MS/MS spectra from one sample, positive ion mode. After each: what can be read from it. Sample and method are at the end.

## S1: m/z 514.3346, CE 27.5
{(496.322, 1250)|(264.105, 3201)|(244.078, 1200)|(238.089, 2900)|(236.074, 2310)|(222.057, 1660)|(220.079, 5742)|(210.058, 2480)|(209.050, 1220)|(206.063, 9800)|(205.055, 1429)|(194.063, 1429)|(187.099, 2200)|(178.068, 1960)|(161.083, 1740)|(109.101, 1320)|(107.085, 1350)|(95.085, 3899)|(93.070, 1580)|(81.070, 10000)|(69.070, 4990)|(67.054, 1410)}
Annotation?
Tentative composition C31H48NO3S+.
Annotated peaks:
  m/z 67.054 C5H7+
  m/z 69.070 C5H9+
  m/z 81.070 C6H9+
  m/z 93.070 C7H9+
  m/z 95.085 C7H11+
  m/z 107.085 C8H11+
  m/z 109.101 C8H13+
  m/z 161.083 C10H11NO+•
  m/z 178.068 C10H12NS+
  m/z 187.099 C12H13NO+•
  m/z 194.063 C10H12NOS+
  m/z 205.055 C11H11NOS+•
  m/z 206.063 C11H12NOS+
  m/z 209.050 C10H11NO2S+•
  m/z 210.058 C10H12NO2S+
  m/z 220.079 C12H14NOS+
  m/z 222.057 C11H12NO2S+
  m/z 236.074 C12H14NO2S+
  m/z 238.089 C12H16NO2S+
  m/z 264.105 C14H18NO2S+
  m/z 496.322 C31H46NO2S+ loss of H2O

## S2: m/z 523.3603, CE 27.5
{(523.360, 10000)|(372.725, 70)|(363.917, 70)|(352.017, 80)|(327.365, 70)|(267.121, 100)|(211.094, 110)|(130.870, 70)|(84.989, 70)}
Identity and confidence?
Unknown.

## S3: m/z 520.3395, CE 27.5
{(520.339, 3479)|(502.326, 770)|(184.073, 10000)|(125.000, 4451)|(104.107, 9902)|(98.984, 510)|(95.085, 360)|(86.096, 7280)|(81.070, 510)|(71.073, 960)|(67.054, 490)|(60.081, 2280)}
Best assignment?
Fragments are those of a lysophosphatidylcholine. Mass fits LPC 18:2, C26H50NO7P, as [M+H]+.
Annotated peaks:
  m/z 60.081 C3H10N+
  m/z 67.054 C5H7+
  m/z 81.070 C6H9+
  m/z 86.096 C5H12N+
  m/z 98.984 H4O4P+
  m/z 104.107 C5H14NO+
  m/z 125.000 C2H6O4P+
  m/z 184.073 C5H15NO4P+
  m/z 520.339 precursor

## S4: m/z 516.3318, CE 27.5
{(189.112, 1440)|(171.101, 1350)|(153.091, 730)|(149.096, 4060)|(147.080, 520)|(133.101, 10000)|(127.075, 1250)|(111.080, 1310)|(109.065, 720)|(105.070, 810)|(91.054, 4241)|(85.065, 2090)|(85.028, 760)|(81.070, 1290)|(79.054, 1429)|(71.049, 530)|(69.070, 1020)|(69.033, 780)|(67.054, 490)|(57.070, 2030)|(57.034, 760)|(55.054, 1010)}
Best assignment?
Tentative composition C30H46NO6+.
Annotated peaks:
  m/z 55.054 C4H7+
  m/z 57.034 C3H5O+
  m/z 57.070 C4H9+
  m/z 67.054 C5H7+
  m/z 69.033 C4H5O+
  m/z 69.070 C5H9+
  m/z 71.049 C4H7O+
  m/z 79.054 C6H7+
  m/z 81.070 C6H9+
  m/z 85.028 C4H5O2+
  m/z 85.065 C5H9O+
  m/z 91.054 C7H7+
  m/z 105.070 C8H9+
  m/z 109.065 C7H9O+
  m/z 111.080 C7H11O+
  m/z 127.075 C7H11O2+
  m/z 133.101 C10H13+
  m/z 147.080 C10H11O+
  m/z 149.096 C10H13O+
  m/z 153.091 C9H13O2+
  m/z 171.101 C9H15O3+
  m/z 189.112 C9H17O4+

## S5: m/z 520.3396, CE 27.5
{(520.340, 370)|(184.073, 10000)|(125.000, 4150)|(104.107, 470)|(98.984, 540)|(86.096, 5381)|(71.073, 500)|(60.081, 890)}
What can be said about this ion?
lysophosphatidylcholine; LPC 18:2; C26H50NO7P; [M+H]+.
Annotated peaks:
  m/z 60.081 C3H10N+
  m/z 86.096 C5H12N+
  m/z 98.984 H4O4P+
  m/z 104.107 C5H14NO+
  m/z 125.000 C2H6O4P+
  m/z 184.073 C5H15NO4P+
  m/z 520.340 precursor

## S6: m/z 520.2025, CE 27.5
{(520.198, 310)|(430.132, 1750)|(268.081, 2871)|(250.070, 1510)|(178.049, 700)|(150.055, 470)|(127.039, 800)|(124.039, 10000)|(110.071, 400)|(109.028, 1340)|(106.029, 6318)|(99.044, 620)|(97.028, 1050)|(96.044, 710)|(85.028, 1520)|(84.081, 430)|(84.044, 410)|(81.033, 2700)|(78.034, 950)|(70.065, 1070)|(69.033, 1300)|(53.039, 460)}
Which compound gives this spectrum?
Ion formula C22H34NO13+; adduct and structure open. Class: Pyridines and derivatives.
Annotated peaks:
  m/z 53.039 C4H5+
  m/z 69.033 C4H5O+
  m/z 70.065 C4H8N+
  m/z 78.034 C5H4N+
  m/z 81.033 C5H5O+
  m/z 84.044 C4H6NO+
  m/z 84.081 C5H10N+
  m/z 85.028 C4H5O2+
  m/z 96.044 C5H6NO+
  m/z 97.028 C5H5O2+
  m/z 99.044 C5H7O2+
  m/z 106.029 C6H4NO+
  m/z 109.028 C6H5O2+
  m/z 124.039 C6H6NO2+
  m/z 127.039 C6H7O3+
  m/z 150.055 C8H8NO2+
  m/z 178.049 C9H8NO3+
  m/z 250.070 C12H12NO5+
  m/z 268.081 C12H14NO6+
  m/z 430.132 C18H24NO11+ loss of C4H10O2
  m/z 520.198 precursor

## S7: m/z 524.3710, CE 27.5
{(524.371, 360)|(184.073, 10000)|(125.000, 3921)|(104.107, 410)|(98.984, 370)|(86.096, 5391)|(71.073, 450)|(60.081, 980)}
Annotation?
Lipid: LPC 18:0 (C26H54NO7P, [M+H]+).
Annotated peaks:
  m/z 60.081 C3H10N+
  m/z 86.096 C5H12N+
  m/z 104.107 C5H14NO+
  m/z 125.000 C2H6O4P+
  m/z 184.073 C5H15NO4P+
  m/z 524.371 precursor

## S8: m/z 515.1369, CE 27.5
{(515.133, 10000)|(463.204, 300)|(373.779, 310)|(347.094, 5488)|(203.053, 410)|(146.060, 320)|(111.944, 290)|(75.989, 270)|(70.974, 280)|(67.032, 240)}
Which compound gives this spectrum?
Unknown.

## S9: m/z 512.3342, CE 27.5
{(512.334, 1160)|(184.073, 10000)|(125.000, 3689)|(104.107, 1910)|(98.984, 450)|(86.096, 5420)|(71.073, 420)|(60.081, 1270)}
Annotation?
Ion formula C24H51NO8P+; adduct and structure open. Class: Glycerophospholipids.
Annotated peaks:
  m/z 60.081 C3H10N+
  m/z 86.096 C5H12N+
  m/z 98.984 H4O4P+
  m/z 104.107 C5H14NO+
  m/z 125.000 C2H6O4P+
  m/z 184.073 C5H15NO4P+
  m/z 512.334 precursor

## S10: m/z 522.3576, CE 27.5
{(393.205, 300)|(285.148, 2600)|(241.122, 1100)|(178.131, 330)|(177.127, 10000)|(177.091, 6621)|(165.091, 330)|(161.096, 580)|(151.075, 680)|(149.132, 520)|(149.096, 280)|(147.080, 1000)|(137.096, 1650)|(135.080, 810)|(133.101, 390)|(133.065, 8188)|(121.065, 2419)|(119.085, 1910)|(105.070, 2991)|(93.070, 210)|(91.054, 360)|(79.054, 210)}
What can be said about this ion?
Ion formula C33H48NO4+; adduct and structure open. Class: Benzene and substituted derivatives.
Annotated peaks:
  m/z 105.070 C8H9+
  m/z 119.085 C9H11+
  m/z 121.065 C8H9O+
  m/z 133.065 C9H9O+
  m/z 135.080 C9H11O+
  m/z 137.096 C9H13O+
  m/z 147.080 C10H11O+
  m/z 149.132 C11H17+
  m/z 151.075 C9H11O2+
  m/z 161.096 C11H13O+
  m/z 177.091 C11H13O2+
  m/z 177.127 C12H17O+
  m/z 241.122 C16H17O2+
  m/z 285.148 C18H21O3+

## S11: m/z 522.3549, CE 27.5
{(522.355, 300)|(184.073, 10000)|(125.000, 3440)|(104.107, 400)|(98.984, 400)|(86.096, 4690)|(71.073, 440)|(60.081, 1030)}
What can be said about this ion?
[M+H]+ of LPC 18:1, C26H52NO7P (rule-based lipid annotation). The chain is known only by its carbons and double bonds.
Annotated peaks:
  m/z 60.081 C3H10N+
  m/z 86.096 C5H12N+
  m/z 98.984 H4O4P+
  m/z 104.107 C5H14NO+
  m/z 125.000 C2H6O4P+
  m/z 184.073 C5H15NO4P+
  m/z 522.355 precursor

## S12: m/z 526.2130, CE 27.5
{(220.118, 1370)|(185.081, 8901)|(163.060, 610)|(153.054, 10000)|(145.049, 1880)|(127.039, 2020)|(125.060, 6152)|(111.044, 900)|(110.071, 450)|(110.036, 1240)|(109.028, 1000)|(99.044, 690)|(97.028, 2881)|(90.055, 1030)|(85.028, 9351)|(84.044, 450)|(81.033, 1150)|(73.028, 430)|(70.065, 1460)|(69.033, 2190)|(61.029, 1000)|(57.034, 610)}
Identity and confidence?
Likely formula C21H32O14 ([M+NH4]+, ion C21H36NO14+).
Possible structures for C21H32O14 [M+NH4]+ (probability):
  COc1cc(OC)c(OC2OC(COC3OC(CO)C(O)C(O)C3O)C(O)C(O)C2O)c(OC)c1 (in silico) (0.14)
  COc1cc(OC2OC(COC3OC(CO)C(O)C(O)C3O)C(O)C(O)C2O)cc(OC)c1OC (in silico) (0.04)
  other (0.82)
Annotated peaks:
  m/z 57.034 C3H5O+
  m/z 61.029 C2H5O2+
  m/z 69.033 C4H5O+
  m/z 73.028 C3H5O2+
  m/z 81.033 C5H5O+
  m/z 85.028 C4H5O2+
  m/z 97.028 C5H5O2+
  m/z 99.044 C5H7O2+
  m/z 109.028 C6H5O2+
  m/z 110.036 C6H6O2+•
  m/z 111.044 C6H7O2+
  m/z 125.060 C7H9O2+
  m/z 127.039 C6H7O3+
  m/z 145.049 C6H9O4+
  m/z 153.054 C8H9O3+
  m/z 163.060 C6H11O5+
  m/z 185.081 C9H13O4+
  m/z 220.118 C9H18NO5+

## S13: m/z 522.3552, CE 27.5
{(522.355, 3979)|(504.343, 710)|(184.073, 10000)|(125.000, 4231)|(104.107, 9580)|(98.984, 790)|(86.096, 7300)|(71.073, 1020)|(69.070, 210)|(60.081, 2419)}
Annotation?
[M+H]+ of LPC 18:1, C26H52NO7P (rule-based lipid annotation).
Annotated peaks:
  m/z 60.081 C3H10N+
  m/z 86.096 C5H12N+
  m/z 98.984 H4O4P+
  m/z 104.107 C5H14NO+
  m/z 125.000 C2H6O4P+
  m/z 184.073 C5H15NO4P+
  m/z 504.343 C26H51NO6P+ loss of H2O
  m/z 522.355 precursor

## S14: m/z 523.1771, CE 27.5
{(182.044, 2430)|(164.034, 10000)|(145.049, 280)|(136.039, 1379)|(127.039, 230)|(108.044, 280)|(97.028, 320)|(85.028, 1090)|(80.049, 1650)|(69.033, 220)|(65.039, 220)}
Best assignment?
Ion formula C20H31N2O14+; adduct and structure open. Class: Benzoxazines.
Annotated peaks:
  m/z 80.049 C5H6N+
  m/z 85.028 C4H5O2+
  m/z 136.039 C7H6NO2+
  m/z 164.034 C8H6NO3+
  m/z 182.044 C8H8NO4+

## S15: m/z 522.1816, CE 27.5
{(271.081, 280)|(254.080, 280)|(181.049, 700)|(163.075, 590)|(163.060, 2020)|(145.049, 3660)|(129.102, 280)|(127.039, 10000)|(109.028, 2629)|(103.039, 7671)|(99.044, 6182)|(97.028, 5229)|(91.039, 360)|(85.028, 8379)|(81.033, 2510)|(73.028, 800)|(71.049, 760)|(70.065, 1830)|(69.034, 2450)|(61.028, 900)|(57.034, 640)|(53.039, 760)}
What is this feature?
Ion formula C21H32NO14+; adduct and structure open.
Annotated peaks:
  m/z 53.039 C4H5+
  m/z 57.034 C3H5O+
  m/z 61.028 C2H5O2+
  m/z 69.034 C4H5O+
  m/z 71.049 C4H7O+
  m/z 73.028 C3H5O2+
  m/z 81.033 C5H5O+
  m/z 85.028 C4H5O2+
  m/z 97.028 C5H5O2+
  m/z 99.044 C5H7O2+
  m/z 103.039 C4H7O3+
  m/z 109.028 C6H5O2+
  m/z 127.039 C6H7O3+
  m/z 145.049 C6H9O4+
  m/z 163.060 C6H11O5+
  m/z 163.075 C10H11O2+
  m/z 181.049 C9H9O4+

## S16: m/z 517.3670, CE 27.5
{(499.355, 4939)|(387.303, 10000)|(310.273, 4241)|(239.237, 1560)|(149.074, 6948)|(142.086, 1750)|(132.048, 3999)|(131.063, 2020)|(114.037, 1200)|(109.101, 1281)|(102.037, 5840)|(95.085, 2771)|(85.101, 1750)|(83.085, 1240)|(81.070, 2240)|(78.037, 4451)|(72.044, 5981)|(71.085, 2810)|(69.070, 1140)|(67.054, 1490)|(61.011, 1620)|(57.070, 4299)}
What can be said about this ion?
Likely formula C27H52N2O5S ([M+H]+, ion C27H53N2O5S+).
Possible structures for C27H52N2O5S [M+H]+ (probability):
  CCCCCCCCCCCCCCCC(=O)SCCNC(=O)CCNC(=O)C(O)C(C)(C)CO (in silico) (0.14)
  CC(C)CCCCCCCCCCCCC(=O)SCCNC(=O)CCNC(=O)C(O)C(C)(C)CO (in silico) (0.03)
  other (0.83)
Annotated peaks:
  m/z 57.070 C4H9+
  m/z 61.011 C2H5S+
  m/z 67.054 C5H7+
  m/z 69.070 C5H9+
  m/z 71.085 C5H11+
  m/z 72.044 C3H6NO+
  m/z 78.037 C2H8NS+
  m/z 81.070 C6H9+
  m/z 83.085 C6H11+
  m/z 85.101 C6H13+
  m/z 95.085 C7H11+
  m/z 102.037 C4H8NS+
  m/z 109.101 C8H13+
  m/z 114.037 C5H8NS+
  m/z 131.063 C5H11N2S+
  m/z 132.048 C5H10NOS+
  m/z 142.086 C7H12NO2+
  m/z 149.074 C5H13N2OS+
  m/z 239.237 C16H31O+
  m/z 310.273 C19H36NO2+
  m/z 387.303 C21H43N2O2S+ loss of C6H10O3
  m/z 499.355 C27H51N2O4S+ loss of H2O

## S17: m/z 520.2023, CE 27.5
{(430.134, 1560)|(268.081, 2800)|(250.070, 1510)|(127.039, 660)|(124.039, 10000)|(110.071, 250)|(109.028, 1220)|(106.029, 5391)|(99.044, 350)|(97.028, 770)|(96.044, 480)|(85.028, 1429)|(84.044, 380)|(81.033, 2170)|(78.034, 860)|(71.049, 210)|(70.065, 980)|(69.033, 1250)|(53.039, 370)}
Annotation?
Ion formula C22H34NO13+; adduct and structure open. Class: Pyridines and derivatives.
Annotated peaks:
  m/z 69.033 C4H5O+
  m/z 70.065 C4H8N+
  m/z 78.034 C5H4N+
  m/z 81.033 C5H5O+
  m/z 85.028 C4H5O2+
  m/z 96.044 C5H6NO+
  m/z 97.028 C5H5O2+
  m/z 106.029 C6H4NO+
  m/z 109.028 C6H5O2+
  m/z 124.039 C6H6NO2+
  m/z 127.039 C6H7O3+
  m/z 250.070 C12H12NO5+
  m/z 268.081 C12H14NO6+
  m/z 430.134 C18H24NO11+ loss of C4H10O2

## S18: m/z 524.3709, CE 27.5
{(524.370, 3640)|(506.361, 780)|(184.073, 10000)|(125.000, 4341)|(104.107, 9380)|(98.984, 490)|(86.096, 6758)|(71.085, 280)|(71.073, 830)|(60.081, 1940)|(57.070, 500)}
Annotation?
Fragments are those of a lysophosphatidylcholine. Mass fits LPC 18:0, C26H54NO7P, as [M+H]+.
Annotated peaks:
  m/z 57.070 C4H9+
  m/z 60.081 C3H10N+
  m/z 86.096 C5H12N+
  m/z 98.984 H4O4P+
  m/z 104.107 C5H14NO+
  m/z 125.000 C2H6O4P+
  m/z 184.073 C5H15NO4P+
  m/z 506.361 C26H53NO6P+ loss of H2O
  m/z 524.370 precursor

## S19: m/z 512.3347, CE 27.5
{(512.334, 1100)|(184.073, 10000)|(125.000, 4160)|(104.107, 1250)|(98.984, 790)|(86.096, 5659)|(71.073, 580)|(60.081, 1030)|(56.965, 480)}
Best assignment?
Ion formula C24H51NO8P+; adduct and structure open.
Annotated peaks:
  m/z 60.081 C3H10N+
  m/z 86.096 C5H12N+
  m/z 98.984 H4O4P+
  m/z 104.107 C5H14NO+
  m/z 125.000 C2H6O4P+
  m/z 184.073 C5H15NO4P+
  m/z 512.334 precursor

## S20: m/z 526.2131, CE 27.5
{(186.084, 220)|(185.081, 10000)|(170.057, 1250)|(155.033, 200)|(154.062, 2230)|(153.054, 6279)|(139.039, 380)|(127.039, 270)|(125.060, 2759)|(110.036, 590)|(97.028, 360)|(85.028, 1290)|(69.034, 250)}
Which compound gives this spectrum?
Likely formula C21H32O14 ([M+NH4]+, ion C21H36NO14+).
Annotated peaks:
  m/z 85.028 C4H5O2+
  m/z 125.060 C7H9O2+
  m/z 153.054 C8H9O3+
  m/z 154.062 C8H10O3+•
  m/z 170.057 C8H10O4+•
  m/z 185.081 C9H13O4+

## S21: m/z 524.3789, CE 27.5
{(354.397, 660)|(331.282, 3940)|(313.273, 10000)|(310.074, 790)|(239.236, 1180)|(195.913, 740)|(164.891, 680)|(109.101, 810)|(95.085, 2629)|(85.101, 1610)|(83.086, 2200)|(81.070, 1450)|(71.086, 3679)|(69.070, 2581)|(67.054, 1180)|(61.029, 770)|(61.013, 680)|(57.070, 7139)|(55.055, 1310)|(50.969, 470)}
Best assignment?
Likely formula C26H50O9 ([M+NH4]+, ion C26H54NO9+).
Annotated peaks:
  m/z 55.055 C4H7+
  m/z 57.070 C4H9+
  m/z 61.029 C2H5O2+
  m/z 67.054 C5H7+
  m/z 69.070 C5H9+
  m/z 71.086 C5H11+
  m/z 81.070 C6H9+
  m/z 83.086 C6H11+
  m/z 85.101 C6H13+
  m/z 95.085 C7H11+
  m/z 109.101 C8H13+
  m/z 239.236 C16H31O+
  m/z 313.273 C19H37O3+

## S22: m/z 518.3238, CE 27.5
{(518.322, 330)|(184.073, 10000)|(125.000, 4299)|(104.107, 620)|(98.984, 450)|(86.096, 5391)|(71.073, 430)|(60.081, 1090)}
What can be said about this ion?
[M+H]+ of LPC 18:3, C26H48NO7P (rule-based lipid annotation).
Annotated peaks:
  m/z 60.081 C3H10N+
  m/z 86.096 C5H12N+
  m/z 98.984 H4O4P+
  m/z 104.107 C5H14NO+
  m/z 125.000 C2H6O4P+
  m/z 184.073 C5H15NO4P+
  m/z 518.322 precursor

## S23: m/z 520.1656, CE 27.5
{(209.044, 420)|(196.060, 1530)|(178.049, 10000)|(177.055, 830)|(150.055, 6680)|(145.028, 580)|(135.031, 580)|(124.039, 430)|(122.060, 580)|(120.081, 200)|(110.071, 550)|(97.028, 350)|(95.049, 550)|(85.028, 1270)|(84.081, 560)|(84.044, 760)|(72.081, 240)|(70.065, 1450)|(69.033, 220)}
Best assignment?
Ion formula C21H30NO14+; adduct and structure open.
Annotated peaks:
  m/z 70.065 C4H8N+
  m/z 84.044 C4H6NO+
  m/z 84.081 C5H10N+
  m/z 85.028 C4H5O2+
  m/z 95.049 C6H7O+
  m/z 122.060 C7H8NO+
  m/z 124.039 C6H6NO2+
  m/z 145.028 C9H5O2+
  m/z 150.055 C8H8NO2+
  m/z 177.055 C10H9O3+
  m/z 178.049 C9H8NO3+
  m/z 196.060 C9H10NO4+
  m/z 209.044 C10H9O5+

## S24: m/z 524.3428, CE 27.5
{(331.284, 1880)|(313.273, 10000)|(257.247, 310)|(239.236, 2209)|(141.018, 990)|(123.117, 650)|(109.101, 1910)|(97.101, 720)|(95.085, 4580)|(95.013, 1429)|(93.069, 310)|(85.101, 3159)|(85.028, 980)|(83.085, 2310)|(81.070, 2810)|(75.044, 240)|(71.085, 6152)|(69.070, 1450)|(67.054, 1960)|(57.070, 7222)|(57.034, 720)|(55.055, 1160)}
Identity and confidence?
Likely formula C25H46O10 ([M+NH4]+, ion C25H50NO10+).
Possible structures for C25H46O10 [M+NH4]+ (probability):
  CCCCCCCCCCCCCCCC(=O)OCC(O)COC1OC(C(=O)O)C(O)C(O)C1O (in silico) (0.16)
  CCCCCCCCCCCCCCCC(=O)OCC(CO)OC1OC(C(=O)O)C(O)C(O)C1O (in silico) (0.05)
  other (0.79)
Annotated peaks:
  m/z 55.055 C4H7+
  m/z 57.034 C3H5O+
  m/z 57.070 C4H9+
  m/z 67.054 C5H7+
  m/z 69.070 C5H9+
  m/z 71.085 C5H11+
  m/z 81.070 C6H9+
  m/z 83.085 C6H11+
  m/z 85.028 C4H5O2+
  m/z 85.101 C6H13+
  m/z 95.013 C5H3O2+
  m/z 95.085 C7H11+
  m/z 97.101 C7H13+
  m/z 109.101 C8H13+
  m/z 123.117 C9H15+
  m/z 141.018 C6H5O4+
  m/z 239.236 C16H31O+
  m/z 313.273 C19H37O3+
  m/z 331.284 C19H39O4+ loss of C6H11NO6

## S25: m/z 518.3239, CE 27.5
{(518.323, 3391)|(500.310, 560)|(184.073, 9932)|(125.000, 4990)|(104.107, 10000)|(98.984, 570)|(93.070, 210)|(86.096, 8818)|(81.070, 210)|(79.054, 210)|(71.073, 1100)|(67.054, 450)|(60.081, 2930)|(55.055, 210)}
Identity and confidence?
LPC 18:3, C26H48NO7P, [M+H]+; lysophosphatidylcholine by its class-specific fragments.
Annotated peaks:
  m/z 60.081 C3H10N+
  m/z 67.054 C5H7+
  m/z 86.096 C5H12N+
  m/z 98.984 H4O4P+
  m/z 104.107 C5H14NO+
  m/z 125.000 C2H6O4P+
  m/z 184.073 C5H15NO4P+
  m/z 518.323 precursor

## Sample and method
Organism listed for the study: Triticum aestivum
MS platform: Q Exactive
Project: Reference metabolome of Triticum aestivum, several tissues, redundant spectra removed
